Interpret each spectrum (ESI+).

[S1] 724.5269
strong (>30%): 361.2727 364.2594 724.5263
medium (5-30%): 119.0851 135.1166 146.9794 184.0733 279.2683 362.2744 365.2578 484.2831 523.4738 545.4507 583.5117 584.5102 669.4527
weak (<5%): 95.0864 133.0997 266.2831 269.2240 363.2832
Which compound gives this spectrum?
Composition C41H75NO7P+; not identified further. Class: Glycerophospholipids. Confidence 0.99. Eluted at 11.7 min.
Peak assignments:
  95.0864 C7H11+
  119.0851 C9H11+
  133.0997 C10H13+
  135.1166 C10H15+
  184.0733 C5H15NO4P+
  266.2831 C18H36N+
  269.2240 C20H29+
  279.2683 C19H35O+
  361.2727 C23H37O3+
  364.2594 C18H39NO4P+
  484.2831 C25H43NO6P+
  583.5117 C39H67O3+
  724.5263 precursor

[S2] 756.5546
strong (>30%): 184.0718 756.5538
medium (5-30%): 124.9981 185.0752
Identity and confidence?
phosphatidylcholine; PC 34:3; C42H78NO8P; [M+H]+. Sum composition; the individual chains are not resolved. Eluted at 11.4 min.
Peak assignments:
  184.0718 C5H15NO4P+
  756.5538 precursor

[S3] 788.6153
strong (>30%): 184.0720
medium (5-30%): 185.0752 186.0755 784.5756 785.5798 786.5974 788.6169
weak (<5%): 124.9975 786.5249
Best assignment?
Level 3: PC 36:1 | C44H86NO8P | [M+H]+. Only the total of carbons and double bonds is known. Eluted at 11.7 min.
Peak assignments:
  184.0720 C5H15NO4P+
  788.6169 precursor

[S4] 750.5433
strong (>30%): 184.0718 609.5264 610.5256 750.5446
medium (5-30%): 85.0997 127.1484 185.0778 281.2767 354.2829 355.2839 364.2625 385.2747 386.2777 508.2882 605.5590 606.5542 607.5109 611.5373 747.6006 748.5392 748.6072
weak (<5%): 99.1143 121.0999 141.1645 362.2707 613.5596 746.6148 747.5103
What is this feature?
Composition C43H77NO7P+; not identified further. Class: Glycerophospholipids. Confidence 0.93. Eluted at 11.5 min.
Peak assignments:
  85.0997 C6H13+
  121.0999 C9H13+
  127.1484 C9H19+
  141.1645 C10H21+
  184.0718 C5H15NO4P+
  355.2839 C21H39O4+
  362.2707 C22H36NO3+
  385.2747 C25H37O3+
  607.5109 C41H67O3+
  609.5264 C41H69O3+
  611.5373 C41H71O3+
  750.5446 precursor

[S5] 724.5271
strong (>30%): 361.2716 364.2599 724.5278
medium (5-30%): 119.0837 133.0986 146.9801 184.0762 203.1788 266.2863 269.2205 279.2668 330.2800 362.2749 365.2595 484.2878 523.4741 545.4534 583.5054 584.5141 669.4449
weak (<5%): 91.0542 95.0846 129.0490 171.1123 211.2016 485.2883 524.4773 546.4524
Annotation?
Composition C41H75NO7P+; not identified further. Class: Glycerophospholipids. Confidence 0.99. Eluted at 11.7 min.
Peak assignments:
  91.0542 C7H7+
  95.0846 C7H11+
  184.0762 C12H10NO+
  203.1788 C15H23+
  279.2668 C19H35O+
  330.2800 C22H36NO+
  361.2716 C23H37O3+
  545.4534 C35H61O4+
  546.4524 C34H60NO4+
  583.5054 C39H67O3+
  584.5141 C35H71NO3P+
  724.5278 precursor

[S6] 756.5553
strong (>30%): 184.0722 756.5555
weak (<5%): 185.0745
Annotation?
Lipid: PC 34:3 (C42H78NO8P, [M+H]+). Sum composition; the individual chains are not resolved. Eluted at 11.4 min.
Peak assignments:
  184.0722 C5H15NO4P+
  756.5555 precursor

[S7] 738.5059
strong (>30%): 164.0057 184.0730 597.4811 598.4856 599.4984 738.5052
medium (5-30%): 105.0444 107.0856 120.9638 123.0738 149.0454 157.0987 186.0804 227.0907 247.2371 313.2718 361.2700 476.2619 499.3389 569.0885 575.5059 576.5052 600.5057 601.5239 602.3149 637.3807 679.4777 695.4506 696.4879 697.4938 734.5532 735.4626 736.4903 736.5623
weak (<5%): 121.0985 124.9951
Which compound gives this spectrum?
Composition C39H74NNaO8P+; not identified further. Class: Glycerophospholipids. Another ion of the same compound would help confirm this. Confidence 0.96. Eluted at 11.4 min.
Peak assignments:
  107.0856 C8H11+
  149.0454 C5H9O5+
  227.0907 C11H15O5+
  313.2718 C19H37O3+
  575.5059 C37H67O4+
  597.4811 C37H66NaO4+
  598.4856 C38H64NO4+
  599.4984 C37H68NaO4+
  637.3807 C33H59NaO8P+
  696.4879 C37H72NNaO7P+ (C2H2O lost)
  738.5052 precursor

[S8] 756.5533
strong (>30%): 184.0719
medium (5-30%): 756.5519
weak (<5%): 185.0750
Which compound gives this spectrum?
Level 3: PC 34:3 | C42H78NO8P | [M+H]+. Only the total of carbons and double bonds is known. Eluted at 11.4 min.
Peak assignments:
  184.0719 C5H15NO4P+
  756.5519 precursor

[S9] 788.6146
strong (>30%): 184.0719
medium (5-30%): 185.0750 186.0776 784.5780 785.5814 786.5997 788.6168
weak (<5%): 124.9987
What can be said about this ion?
Fragments are those of a phosphatidylcholine. Mass fits PC 36:1, C44H86NO8P, as [M+H]+. Only the total of carbons and double bonds is known. Eluted at 11.7 min.
Peak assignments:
  124.9987 C2H6O4P+
  184.0719 C5H15NO4P+
  788.6168 precursor

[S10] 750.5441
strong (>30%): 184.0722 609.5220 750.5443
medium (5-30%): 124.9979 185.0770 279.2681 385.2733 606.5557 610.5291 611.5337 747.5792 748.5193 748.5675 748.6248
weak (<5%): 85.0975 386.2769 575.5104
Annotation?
Composition C43H77NO7P+; not identified further. Class: Glycerophospholipids. Confidence 0.97. Eluted at 11.5 min.
Peak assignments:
  184.0722 C5H15NO4P+
  279.2681 C19H35O+
  609.5220 C41H69O3+
  610.5291 C37H73NO3P+
  750.5443 precursor

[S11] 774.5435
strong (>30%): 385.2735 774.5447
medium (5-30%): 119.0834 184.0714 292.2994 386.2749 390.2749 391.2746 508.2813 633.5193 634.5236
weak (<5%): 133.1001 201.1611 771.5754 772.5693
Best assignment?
Composition C45H77NO7P+; not identified further. Class: Glycerophospholipids. Confidence 1.00. Eluted at 11.3 min.
Peak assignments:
  133.1001 C10H13+
  292.2994 C20H38N+
  390.2749 C20H41NO4P+
  508.2813 C27H43NO6P+
  774.5447 precursor

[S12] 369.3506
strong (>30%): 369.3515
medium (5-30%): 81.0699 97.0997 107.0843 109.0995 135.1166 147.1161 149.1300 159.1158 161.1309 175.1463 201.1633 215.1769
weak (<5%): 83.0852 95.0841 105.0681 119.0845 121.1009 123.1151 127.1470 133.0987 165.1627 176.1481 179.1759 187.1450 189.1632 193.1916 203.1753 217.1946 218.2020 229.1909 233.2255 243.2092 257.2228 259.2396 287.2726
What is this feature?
Composition C27H45+; not identified further. Class: Steroids and steroid derivatives. Confidence 1.00. Eluted at 11.5 min.
Peak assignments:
  81.0699 C6H9+
  83.0852 C6H11+
  95.0841 C7H11+
  97.0997 C7H13+
  107.0843 C8H11+
  119.0845 C9H11+
  121.1009 C9H13+
  127.1470 C9H19+
  135.1166 C10H15+
  147.1161 C11H15+
  159.1158 C12H15+
  161.1309 C12H17+
  165.1627 C12H21+
  189.1632 C14H21+
  201.1633 C15H21+
  217.1946 C16H25+
  233.2255 C17H29+
  243.2092 C18H27+
  259.2396 C19H31+
  287.2726 C21H35+ (C6H10 lost)
  369.3515 precursor

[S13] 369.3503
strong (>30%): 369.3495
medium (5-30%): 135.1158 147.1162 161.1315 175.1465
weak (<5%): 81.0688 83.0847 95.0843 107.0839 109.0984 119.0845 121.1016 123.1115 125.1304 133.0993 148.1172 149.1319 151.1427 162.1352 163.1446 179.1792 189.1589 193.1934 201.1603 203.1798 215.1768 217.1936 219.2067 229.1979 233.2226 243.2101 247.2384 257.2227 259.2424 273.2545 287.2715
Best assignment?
Composition C27H45+; not identified further. Class: Steroids and steroid derivatives. Confidence 1.00. Eluted at 11.5 min.
Peak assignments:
  81.0688 C6H9+
  83.0847 C6H11+
  95.0843 C7H11+
  119.0845 C9H11+
  121.1016 C9H13+
  135.1158 C10H15+
  147.1162 C11H15+
  149.1319 C11H17+
  161.1315 C12H17+
  175.1465 C13H19+
  179.1792 C13H23+
  193.1934 C14H25+
  203.1798 C15H23+
  217.1936 C16H25+
  243.2101 C18H27+
  259.2424 C19H31+
  287.2715 C21H35+ (C6H10 lost)
  369.3495 precursor

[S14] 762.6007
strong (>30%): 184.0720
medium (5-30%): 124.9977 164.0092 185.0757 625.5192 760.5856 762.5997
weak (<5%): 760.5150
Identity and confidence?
[M+H]+ of PC 34:0, C42H84NO8P (rule-based lipid annotation). Sum composition; the individual chains are not resolved. Eluted at 11.7 min.
Peak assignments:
  164.0092 C4H7NO4P+
  184.0720 C5H15NO4P+
  762.5997 precursor

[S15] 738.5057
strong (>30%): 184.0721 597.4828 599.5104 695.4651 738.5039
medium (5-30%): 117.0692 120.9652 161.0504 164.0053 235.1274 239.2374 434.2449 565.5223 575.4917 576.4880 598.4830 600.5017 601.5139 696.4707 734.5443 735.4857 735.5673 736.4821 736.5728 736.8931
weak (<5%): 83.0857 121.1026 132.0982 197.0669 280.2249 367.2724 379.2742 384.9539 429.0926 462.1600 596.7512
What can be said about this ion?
Composition C39H74NNaO8P+; not identified further. Class: Glycerophospholipids. Another ion of the same compound would help confirm this. Confidence 0.95. Eluted at 11.4 min.
Peak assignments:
  83.0857 C6H11+
  117.0692 C9H9+
  239.2374 C16H31O+
  434.2449 C22H38NNaO4P+
  565.5223 C36H69O4+
  597.4828 C37H66NaO4+
  600.5017 C38H66NO4+
  695.4651 C37H69NaO8P+ (C2H5N lost)
  738.5039 precursor

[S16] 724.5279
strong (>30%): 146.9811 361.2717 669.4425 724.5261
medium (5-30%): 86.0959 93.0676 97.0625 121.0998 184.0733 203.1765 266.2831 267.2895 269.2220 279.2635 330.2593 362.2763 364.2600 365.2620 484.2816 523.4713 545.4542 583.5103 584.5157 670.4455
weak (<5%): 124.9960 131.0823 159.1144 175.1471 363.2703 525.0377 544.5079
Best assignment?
Composition C41H75NO7P+; not identified further. Class: Glycerophospholipids. Confidence 0.99. Eluted at 11.7 min.
Peak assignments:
  86.0959 C5H12N+
  121.0998 C9H13+
  175.1471 C13H19+
  184.0733 C5H15NO4P+
  266.2831 C18H36N+
  361.2717 C23H37O3+
  363.2703 C26H35O+
  484.2816 C25H43NO6P+
  523.4713 C33H63O4+
  544.5079 C36H66NO2+
  545.4542 C35H61O4+
  583.5103 C39H67O3+
  584.5157 C35H71NO3P+
  724.5261 precursor

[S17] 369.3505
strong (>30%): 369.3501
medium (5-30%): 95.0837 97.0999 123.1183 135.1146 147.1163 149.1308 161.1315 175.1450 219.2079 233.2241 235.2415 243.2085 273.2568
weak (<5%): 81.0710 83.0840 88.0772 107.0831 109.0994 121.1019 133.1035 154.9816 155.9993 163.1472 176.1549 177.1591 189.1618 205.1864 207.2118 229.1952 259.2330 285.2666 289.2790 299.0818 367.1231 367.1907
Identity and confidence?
Composition C27H45+; not identified further. Confidence 1.00. Eluted at 11.4 min.
Peak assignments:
  81.0710 C6H9+
  83.0840 C6H11+
  97.0999 C7H13+
  121.1019 C9H13+
  147.1163 C11H15+
  149.1308 C11H17+
  161.1315 C12H17+
  163.1472 C12H19+
  207.2118 C15H27+
  229.1952 C17H25+
  233.2241 C17H29+
  235.2415 C17H31+
  243.2085 C18H27+
  273.2568 C20H33+ (C7H12 lost)
  369.3501 precursor

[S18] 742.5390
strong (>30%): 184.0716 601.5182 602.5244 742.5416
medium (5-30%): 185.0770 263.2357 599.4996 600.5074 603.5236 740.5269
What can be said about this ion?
Composition C41H77NO8P+; not identified further. Class: Glycerophospholipids. Confidence 0.99. Eluted at 11.5 min.
Peak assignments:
  184.0716 C5H15NO4P+
  263.2357 C18H31O+
  599.4996 C39H67O4+
  600.5074 C35H71NO4P+
  601.5182 C39H69O4+
  742.5416 precursor

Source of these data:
Instrument: maXis
Run type: blank
Title: CalTech murine model autism study
